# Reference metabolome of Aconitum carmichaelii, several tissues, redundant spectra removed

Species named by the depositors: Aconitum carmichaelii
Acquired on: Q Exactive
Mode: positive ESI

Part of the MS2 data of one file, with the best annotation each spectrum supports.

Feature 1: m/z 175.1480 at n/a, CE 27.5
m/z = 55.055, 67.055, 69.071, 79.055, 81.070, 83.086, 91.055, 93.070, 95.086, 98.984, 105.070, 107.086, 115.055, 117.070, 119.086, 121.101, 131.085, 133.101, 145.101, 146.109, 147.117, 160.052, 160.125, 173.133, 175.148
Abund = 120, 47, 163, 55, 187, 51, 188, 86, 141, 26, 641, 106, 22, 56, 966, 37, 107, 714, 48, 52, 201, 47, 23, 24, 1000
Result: The ion is C13H19+.
Chance of each structure for C13H20O [M+H-H2O]+: 2,5,5-trimethyl-1,3,6,7-tetrahydronaphthalen-2-ol, CC1(O)CC=C2C(=CCCC2(C)C)C1 (0.12) | CC1=CC2=CC(O)CC(C)(C)C2CC1 (in silico) (0.03) | other (0.85)
Fragment ions: 175.148: precursor | 147.117: C11H15+ (C2H4 lost) | 145.101: C11H13+ (C2H6 lost) | 133.101: C10H13+ (C3H6 lost) | 131.085: C10H11+ (C3H8 lost) | 119.086: C9H11+ (C4H8 lost) | 117.070: C9H9+ (C4H10 lost) | 107.086: C8H11+ (C5H8 lost) | 105.070: C8H9+ (C5H10 lost) | 95.086: C7H11+ (C6H8 lost) | 93.070: C7H9+ (C6H10 lost) | 91.055: C7H7+ (C6H12 lost) | 83.086: C6H11+ (C7H8 lost) | 81.070: C6H9+ (C7H10 lost) | 79.055: C6H7+ (C7H12 lost) | 69.071: C5H9+ (C8H10 lost) | 67.055: C5H7+ (C8H12 lost) | 55.055: C4H7+ (C9H12 lost)

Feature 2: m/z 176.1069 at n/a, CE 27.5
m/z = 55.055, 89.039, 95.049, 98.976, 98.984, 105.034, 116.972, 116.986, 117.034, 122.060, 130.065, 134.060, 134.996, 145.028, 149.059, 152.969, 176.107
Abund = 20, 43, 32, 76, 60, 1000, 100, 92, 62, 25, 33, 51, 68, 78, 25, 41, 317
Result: The ion is C11H14NO+.
Fragment ions: 176.107: precursor | 134.060: C8H8NO+ (C3H6 lost) | 117.034: C8H5O+ (C3H9N lost) | 105.034: C7H5O+ (C4H9N lost) | 89.039: C7H5+ (C4H9NO lost)

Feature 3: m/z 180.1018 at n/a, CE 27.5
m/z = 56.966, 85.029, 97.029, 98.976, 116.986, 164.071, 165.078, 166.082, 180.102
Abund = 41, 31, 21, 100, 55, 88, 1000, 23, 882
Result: The ion is C10H14NO2+.
Fragment ions: 180.102: precursor | 165.078: C9H11NO2+• | 164.071: C9H10NO2+ (CH4 lost)

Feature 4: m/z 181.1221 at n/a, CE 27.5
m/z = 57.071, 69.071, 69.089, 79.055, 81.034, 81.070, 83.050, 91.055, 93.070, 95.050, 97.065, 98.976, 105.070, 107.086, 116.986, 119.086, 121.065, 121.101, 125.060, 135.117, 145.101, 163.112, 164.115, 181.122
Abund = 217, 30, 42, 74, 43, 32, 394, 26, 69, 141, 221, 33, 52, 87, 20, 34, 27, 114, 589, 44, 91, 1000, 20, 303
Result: C11H17O2+; most likely C11H16O2 as [M+H]+. No structure assigned.
Chance of each structure for C11H16O2 [M+H]+: 3-methyl-1-(7-oxabicyclo[2.2.1]heptan-2-yl)but-2-en-1-one, CC(C)=CC(=O)C1CC2CCC1O2 (0.10) | 2,2-dimethyl-5,6,7,8-tetrahydro-3H-chromen-4-one, CC1(C)CC(=O)C2=C(CCCC2)O1 (0.06) | CC(C)=CC(=O)CC1CCCC1=O (in silico) (0.03) | other (0.81)
Fragment ions: 181.122: precursor | 163.112: C11H15O+ (H2O lost) | 145.101: C11H13+ (2 H2O lost) | 135.117: C10H15+ (CH2O2 lost) | 125.060: C7H9O2+ (C4H8 lost) | 121.101: C9H13+ (C2H4O2 lost) | 107.086: C8H11+ (C3H6O2 lost) | 105.070: C8H9+ (C3H8O2 lost) | 97.065: C6H9O+ (C5H8O lost) | 95.050: C6H7O+ (C5H10O lost) | 93.070: C7H9+ (C4H8O2 lost) | 83.050: C5H7O+ (C6H10O lost) | 81.034: C5H5O+ (C6H12O lost) | 79.055: C6H7+ (C5H10O2 lost) | 57.071: C4H9+ (C7H8O2 lost)

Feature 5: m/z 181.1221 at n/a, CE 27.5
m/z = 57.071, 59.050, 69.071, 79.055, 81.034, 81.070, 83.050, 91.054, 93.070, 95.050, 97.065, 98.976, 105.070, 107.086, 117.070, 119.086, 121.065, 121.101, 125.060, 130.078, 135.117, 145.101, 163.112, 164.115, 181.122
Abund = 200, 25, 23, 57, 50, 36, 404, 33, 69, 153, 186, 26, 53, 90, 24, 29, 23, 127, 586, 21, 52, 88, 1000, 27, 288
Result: C11H17O2+; most likely C11H16O2 as [M+H]+. No structure assigned.
Chance of each structure for C11H16O2 [M+H]+: 3-methyl-1-(7-oxabicyclo[2.2.1]heptan-2-yl)but-2-en-1-one, CC(C)=CC(=O)C1CC2CCC1O2 (0.10) | 2,2-dimethyl-5,6,7,8-tetrahydro-3H-chromen-4-one, CC1(C)CC(=O)C2=C(CCCC2)O1 (0.06) | CC(C)=CC(=O)CC1CCCC1=O (in silico) (0.03) | other (0.81)
Fragment ions: 181.122: precursor | 163.112: C11H15O+ (H2O lost) | 145.101: C11H13+ (2 H2O lost) | 135.117: C10H15+ (CH2O2 lost) | 125.060: C7H9O2+ (C4H8 lost) | 121.101: C9H13+ (C2H4O2 lost) | 107.086: C8H11+ (C3H6O2 lost) | 105.070: C8H9+ (C3H8O2 lost) | 97.065: C6H9O+ (C5H8O lost) | 95.050: C6H7O+ (C5H10O lost) | 93.070: C7H9+ (C4H8O2 lost) | 83.050: C5H7O+ (C6H10O lost) | 81.034: C5H5O+ (C6H12O lost) | 79.055: C6H7+ (C5H10O2 lost) | 57.071: C4H9+ (C7H8O2 lost)

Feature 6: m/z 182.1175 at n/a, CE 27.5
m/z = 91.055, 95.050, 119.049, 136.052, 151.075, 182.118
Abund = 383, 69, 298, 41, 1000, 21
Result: The ion is C10H16NO2+. Class: Phenols.
Fragment ions: 182.118: precursor | 151.075: C9H11O2+ (CH5N lost) | 119.049: C8H7O+ (C2H9NO lost) | 95.050: C6H7O+ (C4H9NO lost) | 91.055: C7H7+ (C3H9NO2 lost)

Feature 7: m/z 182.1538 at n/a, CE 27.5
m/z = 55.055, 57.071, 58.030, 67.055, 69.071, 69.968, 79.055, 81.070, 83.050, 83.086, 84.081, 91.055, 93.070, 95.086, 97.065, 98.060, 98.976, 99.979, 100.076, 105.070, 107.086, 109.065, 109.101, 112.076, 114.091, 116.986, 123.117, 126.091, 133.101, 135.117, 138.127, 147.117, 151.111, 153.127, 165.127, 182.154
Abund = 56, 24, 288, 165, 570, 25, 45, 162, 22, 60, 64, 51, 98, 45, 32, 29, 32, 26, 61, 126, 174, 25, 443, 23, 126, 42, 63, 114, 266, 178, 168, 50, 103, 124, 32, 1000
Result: The ion is C11H20NO+.
Fragment ions: 182.154: precursor | 165.127: C11H17O+ (NH3 lost) | 153.127: C10H17O+ (CH3N lost) | 151.111: C10H15O+ (CH5N lost) | 147.117: C11H15+ (H2O + NH3 lost) | 138.127: C9H16N+ (C2H4O lost) | 135.117: C10H15+ (CH5NO lost) | 133.101: C10H13+ (CH7NO lost) | 126.091: C7H12NO+ (C4H8 lost) | 123.117: C9H15+ (C2H5NO lost) | 114.091: C6H12NO+ (C5H8 lost) | 112.076: C6H10NO+ (C5H10 lost) | 109.101: C8H13+ (C3H7NO lost) | 109.065: C7H9O+ (C4H11N lost) | 107.086: C8H11+ (C3H9NO lost) | 105.070: C8H9+ (C3H11NO lost) | 100.076: C5H10NO+ (C6H10 lost) | 98.060: C5H8NO+ (C6H12 lost) | 97.065: C6H9O+ (C5H11N lost) | 95.086: C7H11+ (C4H9NO lost) | 93.070: C7H9+ (C4H11NO lost) | 91.055: C7H7+ (C4H13NO lost) | 84.081: C5H10N+ (C6H10O lost) | 83.086: C6H11+ (C5H9NO lost) | 81.070: C6H9+ (C5H11NO lost) | 79.055: C6H7+ (C5H13NO lost) | 69.071: C5H9+ (C6H11NO lost) | 67.055: C5H7+ (C6H13NO lost) | 58.030: C2H4NO+ (C9H16 lost) | 57.071: C4H9+ (C7H11NO lost) | 55.055: C4H7+ (C7H13NO lost)

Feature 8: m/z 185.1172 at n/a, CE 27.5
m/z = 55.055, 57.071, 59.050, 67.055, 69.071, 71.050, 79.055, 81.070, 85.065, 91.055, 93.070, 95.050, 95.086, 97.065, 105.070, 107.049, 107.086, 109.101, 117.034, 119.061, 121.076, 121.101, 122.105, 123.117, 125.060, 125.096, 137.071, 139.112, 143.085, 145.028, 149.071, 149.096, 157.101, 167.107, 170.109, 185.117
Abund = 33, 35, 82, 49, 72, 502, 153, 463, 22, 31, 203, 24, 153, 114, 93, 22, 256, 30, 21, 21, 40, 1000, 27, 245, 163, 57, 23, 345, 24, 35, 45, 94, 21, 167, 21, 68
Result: C10H17O3+; most likely C10H16O3 as [M+H]+. No structure assigned.
Fragment ions: 185.117: precursor | 167.107: C10H15O2+ (H2O lost) | 149.096: C10H13O+ (2 H2O lost) | 139.112: C9H15O+ (CH2O2 lost) | 125.096: C8H13O+ (C2H4O2 lost) | 125.060: C7H9O2+ (C3H8O lost) | 123.117: C9H15+ (CH2O3 lost) | 121.101: C9H13+ (CH2O2 + H2O lost) | 107.086: C8H11+ (C2H6O3 lost) | 105.070: C8H9+ (C2H8O3 lost) | 97.065: C6H9O+ (C4H8O2 lost) | 95.086: C7H11+ (C3H6O3 lost) | 93.070: C7H9+ (C3H8O3 lost) | 81.070: C6H9+ (C4H8O3 lost) | 79.055: C6H7+ (C4H10O3 lost) | 71.050: C4H7O+ (C6H10O2 lost) | 69.071: C5H9+ (C5H8O3 lost) | 67.055: C5H7+ (C5H10O3 lost) | 59.050: C3H7O+ (C7H10O2 lost)

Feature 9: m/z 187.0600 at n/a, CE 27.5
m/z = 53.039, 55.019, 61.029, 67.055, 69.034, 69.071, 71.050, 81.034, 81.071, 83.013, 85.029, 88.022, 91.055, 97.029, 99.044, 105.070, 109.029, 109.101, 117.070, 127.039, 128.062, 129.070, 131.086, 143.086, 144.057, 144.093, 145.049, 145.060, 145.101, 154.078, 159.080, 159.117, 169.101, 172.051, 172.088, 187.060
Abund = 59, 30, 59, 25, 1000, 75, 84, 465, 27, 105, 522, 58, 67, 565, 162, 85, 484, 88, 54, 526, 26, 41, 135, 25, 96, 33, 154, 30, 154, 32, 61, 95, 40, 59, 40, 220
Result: The ion is C8H11O5+.
Chance of each structure for C8H12O6 [M+H-H2O]+: CC(=O)OC1C(O)C2COC(O2)C1O (0.24) | CC(=O)OC1C2OCC(O2)C(O)C1O (0.23) | other (0.53)
Fragment ions: 187.060: precursor | 145.049: C6H9O4+ (C2H2O lost) | 127.039: C6H7O3+ (C2H4O2 lost) | 109.029: C6H5O2+ (C2H6O3 lost) | 99.044: C5H7O2+ (C3H4O3 lost) | 97.029: C5H5O2+ (C3H6O3 lost) | 91.055: C7H7+ (CH4O5 lost) | 85.029: C4H5O2+ (C4H6O3 lost) | 83.013: C4H3O2+ (C4H8O3 lost) | 81.034: C5H5O+ (C3H6O4 lost) | 71.050: C4H7O+ (C4H4O4 lost) | 69.071: C5H9+ (C3H2O5 lost) | 69.034: C4H5O+ (C4H6O4 lost) | 61.029: C2H5O2+ (C6H6O3 lost) | 53.039: C4H5+ (C4H6O5 lost)

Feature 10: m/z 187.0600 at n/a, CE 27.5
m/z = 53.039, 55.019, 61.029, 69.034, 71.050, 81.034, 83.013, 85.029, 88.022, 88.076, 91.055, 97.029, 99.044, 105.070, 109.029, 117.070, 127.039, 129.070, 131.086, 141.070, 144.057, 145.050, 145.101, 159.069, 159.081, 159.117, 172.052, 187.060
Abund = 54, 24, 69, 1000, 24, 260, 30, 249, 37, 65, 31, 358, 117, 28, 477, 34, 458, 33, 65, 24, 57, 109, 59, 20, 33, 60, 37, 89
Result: The ion is C8H11O5+.
Chance of each structure for C8H12O6 [M+H-H2O]+: CC(=O)OC1C(O)C2COC(O2)C1O (0.24) | CC(=O)OC1C2OCC(O2)C(O)C1O (0.23) | other (0.53)
Fragment ions: 187.060: precursor | 145.050: C6H9O4+ (C2H2O lost) | 127.039: C6H7O3+ (C2H4O2 lost) | 109.029: C6H5O2+ (C2H6O3 lost) | 99.044: C5H7O2+ (C3H4O3 lost) | 97.029: C5H5O2+ (C3H6O3 lost) | 85.029: C4H5O2+ (C4H6O3 lost) | 81.034: C5H5O+ (C3H6O4 lost) | 69.034: C4H5O+ (C4H6O4 lost) | 61.029: C2H5O2+ (C6H6O3 lost) | 53.039: C4H5+ (C4H6O5 lost)

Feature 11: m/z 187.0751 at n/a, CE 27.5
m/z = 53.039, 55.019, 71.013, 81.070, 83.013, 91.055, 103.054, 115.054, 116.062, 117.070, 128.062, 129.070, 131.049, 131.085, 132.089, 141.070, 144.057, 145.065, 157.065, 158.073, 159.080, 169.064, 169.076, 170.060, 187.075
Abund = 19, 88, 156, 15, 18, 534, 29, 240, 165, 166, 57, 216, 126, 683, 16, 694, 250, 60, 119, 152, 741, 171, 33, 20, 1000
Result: The ion is C12H11O2+.
Fragment ions: 187.075: precursor | 169.064: C12H9O+ (H2O lost) | 159.080: C11H11O+ (CO lost) | 158.073: C11H10O+• | 157.065: C11H9O+ (CH2O lost) | 145.065: C10H9O+ (C2H2O lost) | 144.057: C10H8O+• | 141.070: C11H9+ (CH2O2 lost) | 131.085: C10H11+ (C2O2 lost) | 131.049: C9H7O+ (C3H4O lost) | 129.070: C10H9+ (C2H2O2 lost) | 117.070: C9H9+ (C3H2O2 lost) | 116.062: C9H8+• | 115.054: C9H7+ (C3H4O2 lost) | 91.055: C7H7+ (C5H4O2 lost) | 71.013: C3H3O2+ (C9H8 lost) | 55.019: C3H3O+ (C9H8O lost)

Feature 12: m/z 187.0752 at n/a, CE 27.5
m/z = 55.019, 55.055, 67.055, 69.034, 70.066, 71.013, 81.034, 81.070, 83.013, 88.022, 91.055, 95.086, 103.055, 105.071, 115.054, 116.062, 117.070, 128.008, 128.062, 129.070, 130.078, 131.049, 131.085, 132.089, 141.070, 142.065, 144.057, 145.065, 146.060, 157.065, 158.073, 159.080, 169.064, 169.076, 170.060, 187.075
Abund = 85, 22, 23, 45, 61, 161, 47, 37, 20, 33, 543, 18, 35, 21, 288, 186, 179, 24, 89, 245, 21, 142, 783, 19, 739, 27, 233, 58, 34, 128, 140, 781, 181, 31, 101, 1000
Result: The ion is C12H11O2+.
Fragment ions: 187.075: precursor | 169.064: C12H9O+ (H2O lost) | 159.080: C11H11O+ (CO lost) | 158.073: C11H10O+• | 157.065: C11H9O+ (CH2O lost) | 145.065: C10H9O+ (C2H2O lost) | 144.057: C10H8O+• | 141.070: C11H9+ (CH2O2 lost) | 131.085: C10H11+ (C2O2 lost) | 131.049: C9H7O+ (C3H4O lost) | 129.070: C10H9+ (C2H2O2 lost) | 128.062: C10H8+• | 117.070: C9H9+ (C3H2O2 lost) | 116.062: C9H8+• | 115.054: C9H7+ (C3H4O2 lost) | 103.055: C8H7+ (C4H4O2 lost) | 91.055: C7H7+ (C5H4O2 lost) | 81.034: C5H5O+ (C7H6O lost) | 71.013: C3H3O2+ (C9H8 lost) | 69.034: C4H5O+ (C8H6O lost) | 55.019: C3H3O+ (C9H8O lost)

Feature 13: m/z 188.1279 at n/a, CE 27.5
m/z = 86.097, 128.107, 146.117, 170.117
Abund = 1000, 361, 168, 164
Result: C9H18NO3+; most likely C9H17NO3 as [M+H]+. No structure assigned. Class: Carboxylic acids and derivatives.
Fragment ions: 170.117: C9H16NO2+ (H2O lost) | 146.117: C7H16NO2+ (C2H2O lost) | 128.107: C7H14NO+ (C2H4O2 lost) | 86.097: C5H12N+ (C4H6O3 lost)

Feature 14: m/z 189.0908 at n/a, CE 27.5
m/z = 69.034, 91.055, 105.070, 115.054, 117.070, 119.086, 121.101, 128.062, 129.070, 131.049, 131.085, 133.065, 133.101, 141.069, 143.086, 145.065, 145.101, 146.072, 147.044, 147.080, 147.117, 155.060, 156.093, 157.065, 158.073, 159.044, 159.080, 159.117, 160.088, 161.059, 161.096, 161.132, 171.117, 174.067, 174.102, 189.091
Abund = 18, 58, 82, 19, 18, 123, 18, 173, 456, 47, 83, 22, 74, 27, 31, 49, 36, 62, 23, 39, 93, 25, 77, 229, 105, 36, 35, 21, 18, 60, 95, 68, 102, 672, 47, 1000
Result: The ion is C12H13O2+.
Fragment ions: 189.091: precursor | 174.067: C11H10O2+• | 161.096: C11H13O+ (CO lost) | 161.059: C10H9O2+ (C2H4 lost) | 159.080: C11H11O+ (CH2O lost) | 159.044: C10H7O2+ (C2H6 lost) | 158.073: C11H10O+• | 157.065: C11H9O+ (CH4O lost) | 147.080: C10H11O+ (C2H2O lost) | 145.101: C11H13+ (CO2 lost) | 145.065: C10H9O+ (C2H4O lost) | 143.086: C11H11+ (CH2O2 lost) | 141.069: C11H9+ (CH4O2 lost) | 133.101: C10H13+ (C2O2 lost) | 131.085: C10H11+ (C2H2O2 lost) | 131.049: C9H7O+ (C3H6O lost) | 129.070: C10H9+ (C2H4O2 lost) | 128.062: C10H8+• | 119.086: C9H11+ (C3H2O2 lost) | 105.070: C8H9+ (C4H4O2 lost) | 91.055: C7H7+ (C5H6O2 lost)

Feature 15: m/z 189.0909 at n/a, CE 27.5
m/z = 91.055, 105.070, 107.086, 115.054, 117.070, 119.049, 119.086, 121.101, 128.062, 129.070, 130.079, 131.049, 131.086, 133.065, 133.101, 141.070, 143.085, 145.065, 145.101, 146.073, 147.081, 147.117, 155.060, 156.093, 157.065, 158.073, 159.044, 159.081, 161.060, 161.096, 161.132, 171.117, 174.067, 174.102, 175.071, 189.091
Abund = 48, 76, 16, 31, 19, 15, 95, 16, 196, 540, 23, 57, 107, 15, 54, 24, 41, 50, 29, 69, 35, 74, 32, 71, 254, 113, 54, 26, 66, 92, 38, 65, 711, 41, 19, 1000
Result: The ion is C12H13O2+.
Fragment ions: 189.091: precursor | 174.067: C11H10O2+• | 161.096: C11H13O+ (CO lost) | 161.060: C10H9O2+ (C2H4 lost) | 159.044: C10H7O2+ (C2H6 lost) | 158.073: C11H10O+• | 157.065: C11H9O+ (CH4O lost) | 147.081: C10H11O+ (C2H2O lost) | 145.101: C11H13+ (CO2 lost) | 145.065: C10H9O+ (C2H4O lost) | 143.085: C11H11+ (CH2O2 lost) | 133.101: C10H13+ (C2O2 lost) | 131.086: C10H11+ (C2H2O2 lost) | 131.049: C9H7O+ (C3H6O lost) | 129.070: C10H9+ (C2H4O2 lost) | 128.062: C10H8+• | 119.086: C9H11+ (C3H2O2 lost) | 115.054: C9H7+ (C3H6O2 lost) | 105.070: C8H9+ (C4H4O2 lost) | 91.055: C7H7+ (C5H6O2 lost)

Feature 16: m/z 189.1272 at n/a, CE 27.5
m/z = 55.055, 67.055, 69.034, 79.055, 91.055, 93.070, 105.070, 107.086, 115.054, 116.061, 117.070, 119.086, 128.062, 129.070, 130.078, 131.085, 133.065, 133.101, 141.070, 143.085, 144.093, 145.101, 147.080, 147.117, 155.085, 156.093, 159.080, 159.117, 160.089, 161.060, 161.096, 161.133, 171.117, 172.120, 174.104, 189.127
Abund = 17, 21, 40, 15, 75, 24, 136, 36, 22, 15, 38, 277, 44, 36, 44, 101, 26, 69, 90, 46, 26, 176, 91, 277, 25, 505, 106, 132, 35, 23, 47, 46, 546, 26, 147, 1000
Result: The ion is C13H17O+.
Fragment ions: 189.127: precursor | 174.104: C12H14O+• | 171.117: C13H15+ (H2O lost) | 161.133: C12H17+ (CO lost) | 161.096: C11H13O+ (C2H4 lost) | 159.117: C12H15+ (CH2O lost) | 159.080: C11H11O+ (C2H6 lost) | 156.093: C12H12+• | 155.085: C12H11+ (CH6O lost) | 147.117: C11H15+ (C2H2O lost) | 147.080: C10H11O+ (C3H6 lost) | 145.101: C11H13+ (C2H4O lost) | 143.085: C11H11+ (C2H6O lost) | 141.070: C11H9+ (C2H8O lost) | 133.101: C10H13+ (C3H4O lost) | 133.065: C9H9O+ (C4H8 lost) | 131.085: C10H11+ (C3H6O lost) | 129.070: C10H9+ (C3H8O lost) | 119.086: C9H11+ (C4H6O lost) | 117.070: C9H9+ (C4H8O lost) | 115.054: C9H7+ (C4H10O lost) | 107.086: C8H11+ (C5H6O lost) | 105.070: C8H9+ (C5H8O lost) | 93.070: C7H9+ (C6H8O lost) | 91.055: C7H7+ (C6H10O lost) | 69.034: C4H5O+ (C9H12 lost)

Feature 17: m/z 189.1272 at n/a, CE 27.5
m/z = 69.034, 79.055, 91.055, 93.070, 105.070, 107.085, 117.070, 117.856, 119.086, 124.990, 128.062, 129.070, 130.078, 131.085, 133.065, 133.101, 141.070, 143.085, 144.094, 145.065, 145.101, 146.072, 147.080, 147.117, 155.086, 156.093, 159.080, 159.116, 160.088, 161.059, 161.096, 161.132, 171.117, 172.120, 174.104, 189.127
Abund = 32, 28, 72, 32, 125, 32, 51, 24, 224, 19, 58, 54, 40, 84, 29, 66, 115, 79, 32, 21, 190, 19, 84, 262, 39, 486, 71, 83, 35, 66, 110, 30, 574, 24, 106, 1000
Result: The ion is C13H17O+.
Fragment ions: 189.127: precursor | 174.104: C12H14O+• | 171.117: C13H15+ (H2O lost) | 161.132: C12H17+ (CO lost) | 161.096: C11H13O+ (C2H4 lost) | 159.116: C12H15+ (CH2O lost) | 159.080: C11H11O+ (C2H6 lost) | 156.093: C12H12+• | 155.086: C12H11+ (CH6O lost) | 147.117: C11H15+ (C2H2O lost) | 147.080: C10H11O+ (C3H6 lost) | 145.101: C11H13+ (C2H4O lost) | 143.085: C11H11+ (C2H6O lost) | 141.070: C11H9+ (C2H8O lost) | 133.101: C10H13+ (C3H4O lost) | 133.065: C9H9O+ (C4H8 lost) | 131.085: C10H11+ (C3H6O lost) | 129.070: C10H9+ (C3H8O lost) | 128.062: C10H8+• | 119.086: C9H11+ (C4H6O lost) | 117.070: C9H9+ (C4H8O lost) | 107.085: C8H11+ (C5H6O lost) | 105.070: C8H9+ (C5H8O lost) | 93.070: C7H9+ (C6H8O lost) | 91.055: C7H7+ (C6H10O lost) | 79.055: C6H7+ (C7H10O lost) | 69.034: C4H5O+ (C9H12 lost)

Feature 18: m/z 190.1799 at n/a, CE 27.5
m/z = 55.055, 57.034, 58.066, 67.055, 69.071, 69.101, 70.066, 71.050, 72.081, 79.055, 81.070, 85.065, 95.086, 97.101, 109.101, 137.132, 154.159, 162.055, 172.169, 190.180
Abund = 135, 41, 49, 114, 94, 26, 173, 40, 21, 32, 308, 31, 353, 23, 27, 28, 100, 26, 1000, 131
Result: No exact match. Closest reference: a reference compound, CCCC(C)CC(CN)CC(=O)O ([M+H]+ 188.1645), shifted by +2.0157 (+H2). Formula C10H23NO2, [M+H]+. Treat the relationship as a lead only.
Fragment ions: 190.180: precursor | 172.169: C10H22NO+ (H2O lost) | 154.159: C10H20N+ (2 H2O lost) | 137.132: C10H17+ (2 H2O + NH3 lost) | 109.101: C8H13+ (C2H11NO2 lost) | 97.101: C7H13+ (C3H11NO2 lost) | 95.086: C7H11+ (C3H13NO2 lost) | 85.065: C5H9O+ (C5H15NO lost) | 81.070: C6H9+ (C4H15NO2 lost) | 79.055: C6H7+ (C4H17NO2 lost) | 71.050: C4H7O+ (C6H17NO lost) | 70.066: C4H8N+ (C6H16O2 lost) | 69.071: C5H9+ (C5H15NO2 lost) | 67.055: C5H7+ (C5H17NO2 lost) | 57.034: C3H5O+ (C7H19NO lost) | 55.055: C4H7+ (C6H17NO2 lost)
